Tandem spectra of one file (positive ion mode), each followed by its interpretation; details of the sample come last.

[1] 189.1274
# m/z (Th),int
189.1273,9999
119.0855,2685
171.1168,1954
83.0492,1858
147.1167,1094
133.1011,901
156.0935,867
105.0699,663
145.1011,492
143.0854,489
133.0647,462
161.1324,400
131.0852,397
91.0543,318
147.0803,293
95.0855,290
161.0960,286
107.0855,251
The ion is C13H17O+. Estimated probability 1.00. Elutes at 10.2 min.
Annotated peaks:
189.1273 C13H17O+ precursor
171.1168 C13H15+ loss of H2O
161.1324 C12H17+ loss of CO
161.0960 C11H13O+ loss of C2H4
156.0935 C12H12+•
147.1167 C11H15+ loss of C2H2O
147.0803 C10H11O+ loss of C3H6
145.1011 C11H13+ loss of C2H4O
143.0854 C11H11+ loss of C2H6O
133.0647 C9H9O+ loss of C4H8
131.0852 C10H11+ loss of C3H6O
119.0855 C9H11+ loss of C4H6O
107.0855 C8H11+ loss of C5H6O
105.0699 C8H9+ loss of C5H8O
95.0855 C7H11+ loss of C6H6O
91.0543 C7H7+ loss of C6H10O
83.0492 C5H7O+

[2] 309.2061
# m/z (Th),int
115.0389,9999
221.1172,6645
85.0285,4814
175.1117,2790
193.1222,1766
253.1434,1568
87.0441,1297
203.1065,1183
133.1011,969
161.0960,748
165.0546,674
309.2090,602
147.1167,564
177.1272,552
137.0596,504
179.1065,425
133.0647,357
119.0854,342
Ion C18H29O4+, likely [M+H]+ of C18H28O4; structure open. Estimated probability 0.83. Elutes at 10.3 min.
Annotated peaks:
309.2090 C18H29O4+ precursor
253.1434 C14H21O4+ loss of C4H8
221.1172 C13H17O3+ loss of C5H12O
193.1222 C12H17O2+
179.1065 C11H15O2+
177.1272 C12H17O+
175.1117 C12H15O+
165.0546 C9H9O3+
161.0960 C11H13O+
147.1167 C11H15+
137.0596 C8H9O2+
115.0389 C5H7O3+
87.0441 C4H7O2+
85.0285 C4H5O2+

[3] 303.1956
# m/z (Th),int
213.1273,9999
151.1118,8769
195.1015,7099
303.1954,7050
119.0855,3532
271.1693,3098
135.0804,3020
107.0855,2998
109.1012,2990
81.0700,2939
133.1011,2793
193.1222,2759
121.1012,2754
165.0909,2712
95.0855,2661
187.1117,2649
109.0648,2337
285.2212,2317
The ion is C19H27O3+. Estimated probability 0.99. Elutes at 10.3 min.
Annotated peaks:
303.1954 C19H27O3+ precursor
271.1693 C18H23O2+ loss of CH4O
213.1273 C15H17O+ loss of C4H10O2
195.1015 C11H15O3+
193.1222 C12H17O2+
187.1117 C13H15O+
165.0909 C10H13O2+
151.1118 C10H15O+
135.0804 C9H11O+
119.0855 C9H11+
109.1012 C8H13+
109.0648 C7H9O+
107.0855 C8H11+
95.0855 C7H11+
81.0700 C6H9+

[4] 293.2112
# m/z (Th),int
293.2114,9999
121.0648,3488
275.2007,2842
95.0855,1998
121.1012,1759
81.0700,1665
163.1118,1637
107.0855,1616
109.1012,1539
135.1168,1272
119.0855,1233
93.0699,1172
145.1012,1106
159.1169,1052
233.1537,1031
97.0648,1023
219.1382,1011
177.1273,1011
The ion is C18H29O3+. Estimated probability 1.00. Elutes at 10.3 min.
Annotated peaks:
293.2114 C18H29O3+ precursor
275.2007 C18H27O2+ loss of H2O
233.1537 C15H21O2+ loss of C3H8O
219.1382 C14H19O2+ loss of C4H10O
177.1273 C12H17O+
163.1118 C11H15O+
159.1169 C12H15+
145.1012 C11H13+
135.1168 C10H15+
121.0648 C8H9O+
119.0855 C9H11+
109.1012 C8H13+
107.0855 C8H11+
97.0648 C6H9O+
95.0855 C7H11+
93.0699 C7H9+
81.0700 C6H9+

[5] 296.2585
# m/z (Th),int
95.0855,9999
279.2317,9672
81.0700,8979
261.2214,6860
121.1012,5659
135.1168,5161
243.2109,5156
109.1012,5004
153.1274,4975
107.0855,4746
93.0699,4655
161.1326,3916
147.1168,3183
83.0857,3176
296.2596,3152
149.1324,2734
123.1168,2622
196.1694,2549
The ion is C18H34NO2+. Estimated probability 1.00. Elutes at 10.3 min.
Annotated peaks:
296.2596 C18H34NO2+ precursor
279.2317 C18H31O2+ loss of NH3
261.2214 C18H29O+ loss of H2O + NH3
243.2109 C18H27+ loss of 2 H2O + NH3
196.1694 C12H22NO+
161.1326 C12H17+
153.1274 C10H17O+
149.1324 C11H17+
147.1168 C11H15+
135.1168 C10H15+
123.1168 C9H15+
109.1012 C8H13+
107.0855 C8H11+
95.0855 C7H11+
93.0699 C7H9+
83.0857 C6H11+
81.0700 C6H9+

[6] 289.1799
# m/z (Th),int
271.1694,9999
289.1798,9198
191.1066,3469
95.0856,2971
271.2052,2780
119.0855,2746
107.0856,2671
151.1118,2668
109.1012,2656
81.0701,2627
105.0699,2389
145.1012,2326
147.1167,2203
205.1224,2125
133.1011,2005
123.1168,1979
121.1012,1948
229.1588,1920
The ion is C18H25O3+. Estimated probability 0.99. Elutes at 10.4 min.
Annotated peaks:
289.1798 C18H25O3+ precursor
271.1694 C18H23O2+ loss of H2O
229.1588 C16H21O+ loss of C2H4O2
205.1224 C13H17O2+ loss of C5H8O
191.1066 C12H15O2+ loss of C6H10O
151.1118 C10H15O+
147.1167 C11H15+
145.1012 C11H13+
123.1168 C9H15+
119.0855 C9H11+
109.1012 C8H13+
107.0856 C8H11+
105.0699 C8H9+
95.0856 C7H11+
81.0701 C6H9+

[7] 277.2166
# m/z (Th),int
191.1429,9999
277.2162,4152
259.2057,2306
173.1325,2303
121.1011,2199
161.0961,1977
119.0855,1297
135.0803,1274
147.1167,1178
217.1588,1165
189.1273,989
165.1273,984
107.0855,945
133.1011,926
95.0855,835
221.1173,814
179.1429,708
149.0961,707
The ion is C18H29O2+. Estimated probability 1.00. Elutes at 10.4 min.
Annotated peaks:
277.2162 C18H29O2+ precursor
259.2057 C18H27O+ loss of H2O
217.1588 C15H21O+ loss of C3H8O
191.1429 C13H19O+ loss of C5H10O
189.1273 C13H17O+ loss of C5H12O
179.1429 C12H19O+ loss of C6H10O
173.1325 C13H17+
165.1273 C11H17O+
161.0961 C11H13O+
149.0961 C10H13O+
147.1167 C11H15+
135.0803 C9H11O+
119.0855 C9H11+
107.0855 C8H11+
95.0855 C7H11+

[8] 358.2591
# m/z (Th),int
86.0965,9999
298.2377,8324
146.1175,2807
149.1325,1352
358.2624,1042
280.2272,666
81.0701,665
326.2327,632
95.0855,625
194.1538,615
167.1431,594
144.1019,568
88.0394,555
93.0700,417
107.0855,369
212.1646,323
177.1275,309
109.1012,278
The ion is C19H36NO5+. Class: Carboxylic acids and derivatives. Estimated probability 0.95. Elutes at 10.4 min.
Annotated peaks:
358.2624 C19H36NO5+ precursor
326.2327 C18H32NO4+ loss of CH4O
298.2377 C17H32NO3+ loss of C2H4O2
280.2272 C17H30NO2+ loss of C2H6O3
194.1538 C12H20NO+
167.1431 C11H19O+
149.1325 C11H17+
146.1175 C7H16NO2+
144.1019 C7H14NO2+
95.0855 C7H11+
93.0700 C7H9+
88.0394 C3H6NO2+
86.0965 C5H12N+
81.0701 C6H9+

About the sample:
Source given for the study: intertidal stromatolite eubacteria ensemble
MS platform: Q Exactive
Sample metadata: method: C18 reverse phase, positive ESI, Q Exactive; material: pool water (dissolved organic matter); setting: stromatolite barrage pool; site: S7
Project: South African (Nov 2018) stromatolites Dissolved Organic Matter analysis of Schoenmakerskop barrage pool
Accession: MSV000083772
